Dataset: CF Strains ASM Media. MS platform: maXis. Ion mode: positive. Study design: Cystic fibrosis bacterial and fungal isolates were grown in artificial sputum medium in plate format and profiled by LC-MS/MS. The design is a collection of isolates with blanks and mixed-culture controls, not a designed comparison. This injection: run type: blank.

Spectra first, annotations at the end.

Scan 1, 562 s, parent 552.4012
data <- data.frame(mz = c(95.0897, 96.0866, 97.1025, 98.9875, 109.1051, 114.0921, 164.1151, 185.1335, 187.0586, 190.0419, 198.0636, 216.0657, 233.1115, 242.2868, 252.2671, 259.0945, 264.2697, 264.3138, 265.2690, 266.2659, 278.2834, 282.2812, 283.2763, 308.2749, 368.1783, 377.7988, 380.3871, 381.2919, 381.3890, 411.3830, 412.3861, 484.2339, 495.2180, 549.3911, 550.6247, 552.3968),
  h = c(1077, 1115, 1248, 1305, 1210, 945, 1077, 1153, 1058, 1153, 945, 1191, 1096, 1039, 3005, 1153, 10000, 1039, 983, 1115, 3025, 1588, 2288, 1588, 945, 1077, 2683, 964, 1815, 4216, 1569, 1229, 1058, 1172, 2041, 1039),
  annotation = c(NA, NA, "C7H13+", NA, NA, "C6H12NO+", NA, "C14H17+", NA, NA, NA, NA, NA, NA, "C17H34N+", NA, "C18H34N+", NA, NA, NA, "C19H36N+", "C18H36NO+", NA, NA, NA, NA, "C25H50NO+", NA, NA, "C26H51O3+", NA, NA, NA, NA, NA, "precursor"))
Scan 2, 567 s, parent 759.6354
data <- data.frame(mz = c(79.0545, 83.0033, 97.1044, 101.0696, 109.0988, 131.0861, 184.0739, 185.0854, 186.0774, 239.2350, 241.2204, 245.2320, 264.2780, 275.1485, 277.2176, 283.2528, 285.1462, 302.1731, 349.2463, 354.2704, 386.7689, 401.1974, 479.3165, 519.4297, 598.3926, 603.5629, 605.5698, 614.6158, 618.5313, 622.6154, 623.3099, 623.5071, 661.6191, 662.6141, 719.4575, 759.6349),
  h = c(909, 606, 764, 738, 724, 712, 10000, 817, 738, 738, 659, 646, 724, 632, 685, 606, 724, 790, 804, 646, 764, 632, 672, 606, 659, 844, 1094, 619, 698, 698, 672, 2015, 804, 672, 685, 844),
  annotation = c("C6H7+", NA, NA, "C4H9N2O+", NA, "C10H11+", "C5H15NO4P+", NA, NA, "C16H31O+", NA, NA, NA, NA, "C18H29O2+", NA, NA, NA, NA, NA, NA, NA, NA, "C28H60N2O4P+", NA, NA, "C35H78N2O3P+", NA, NA, "C40H80NO3+", NA, "C33H72N2O6P+", NA, NA, NA, "precursor"))
Scan 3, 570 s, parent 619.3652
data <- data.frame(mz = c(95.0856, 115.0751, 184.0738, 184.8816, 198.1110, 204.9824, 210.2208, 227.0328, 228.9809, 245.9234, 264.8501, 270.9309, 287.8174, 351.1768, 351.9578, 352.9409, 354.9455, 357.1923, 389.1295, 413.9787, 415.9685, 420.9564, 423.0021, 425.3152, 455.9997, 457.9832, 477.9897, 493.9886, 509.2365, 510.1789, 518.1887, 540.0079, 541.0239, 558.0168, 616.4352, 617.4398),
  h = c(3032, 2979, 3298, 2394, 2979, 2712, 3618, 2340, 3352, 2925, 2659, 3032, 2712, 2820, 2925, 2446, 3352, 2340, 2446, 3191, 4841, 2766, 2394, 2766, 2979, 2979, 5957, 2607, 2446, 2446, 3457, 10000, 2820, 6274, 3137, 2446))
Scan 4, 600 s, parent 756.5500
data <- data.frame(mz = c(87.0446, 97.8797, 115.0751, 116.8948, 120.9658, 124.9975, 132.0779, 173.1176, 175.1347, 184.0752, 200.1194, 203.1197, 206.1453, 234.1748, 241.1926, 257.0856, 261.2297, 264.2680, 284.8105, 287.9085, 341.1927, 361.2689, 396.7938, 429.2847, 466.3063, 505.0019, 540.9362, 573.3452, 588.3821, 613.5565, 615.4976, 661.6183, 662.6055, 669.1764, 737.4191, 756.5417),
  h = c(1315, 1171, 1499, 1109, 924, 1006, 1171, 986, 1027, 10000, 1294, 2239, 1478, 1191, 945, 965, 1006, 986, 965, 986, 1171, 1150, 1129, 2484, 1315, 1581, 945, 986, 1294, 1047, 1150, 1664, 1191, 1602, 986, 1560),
  annotation = c("C4H7O2+", NA, "C6H11O2+", NA, NA, NA, NA, "C9H17O3+", NA, "C12H10NO+", NA, NA, NA, NA, NA, NA, NA, "C18H34N+", NA, NA, "C25H25O+", NA, NA, NA, "C26H45NO4P+", NA, NA, NA, NA, "C41H73O3+", "C39H67O5+", NA, NA, NA, NA, NA))
Scan 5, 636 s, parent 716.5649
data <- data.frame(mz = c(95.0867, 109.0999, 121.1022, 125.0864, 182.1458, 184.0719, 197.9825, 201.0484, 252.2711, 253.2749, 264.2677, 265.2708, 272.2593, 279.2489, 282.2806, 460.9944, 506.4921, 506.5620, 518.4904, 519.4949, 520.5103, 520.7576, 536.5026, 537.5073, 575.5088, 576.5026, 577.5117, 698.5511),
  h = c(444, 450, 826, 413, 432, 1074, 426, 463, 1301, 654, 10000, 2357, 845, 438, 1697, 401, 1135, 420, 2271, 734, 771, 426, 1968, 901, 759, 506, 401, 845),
  annotation = c(NA, NA, NA, NA, NA, NA, NA, NA, NA, NA, "C18H34N+", NA, "C16H34NO2+", NA, "C18H36NO+", NA, "C33H64NO2+", NA, "C34H64NO2+", NA, "C34H66NO2+", NA, "C34H66NO3+", NA, NA, NA, NA, NA))
Scan 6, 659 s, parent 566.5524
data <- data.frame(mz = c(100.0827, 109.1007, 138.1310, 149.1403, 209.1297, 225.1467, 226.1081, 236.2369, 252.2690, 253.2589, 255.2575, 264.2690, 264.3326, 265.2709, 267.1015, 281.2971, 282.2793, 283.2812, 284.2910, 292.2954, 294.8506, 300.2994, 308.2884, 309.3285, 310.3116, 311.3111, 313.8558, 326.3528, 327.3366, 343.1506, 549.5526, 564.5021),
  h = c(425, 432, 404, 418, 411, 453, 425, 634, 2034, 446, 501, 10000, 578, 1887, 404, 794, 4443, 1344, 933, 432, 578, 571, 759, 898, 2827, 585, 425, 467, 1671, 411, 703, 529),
  annotation = c(NA, "C8H13+", NA, NA, NA, "C13H21O3+", NA, "C16H30N+", "C17H34N+", NA, NA, "C18H34N+", NA, NA, NA, NA, "C18H36NO+", NA, NA, NA, NA, NA, NA, NA, "C20H40NO+", NA, NA, NA, NA, NA, NA, NA))

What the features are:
1 (552.4012): Fragments are those of a lysophosphatidylethanolamine. Mass fits LPE 23:0, C28H58NO7P, as [M+H]+.
2 (759.6354): Lipid: SM 38:1;O2 (C43H87N2O6P, [M+H]+).
3 (619.3652): No confident match or formula.
4 (756.5500): phosphatidylcholine; PC 34:3; C42H78NO8P; [M+H]+.
5 (716.5649): Level 3: C40H77NO9 | [M+H]+ | HexCer 34:1;O3 or isomer. Only the total of carbons and double bonds is known. (hexosylceramide)
6 (566.5524): [M+H]+ of Cer 18:1;O2/18:0, C36H71NO3 (rule-based lipid annotation).
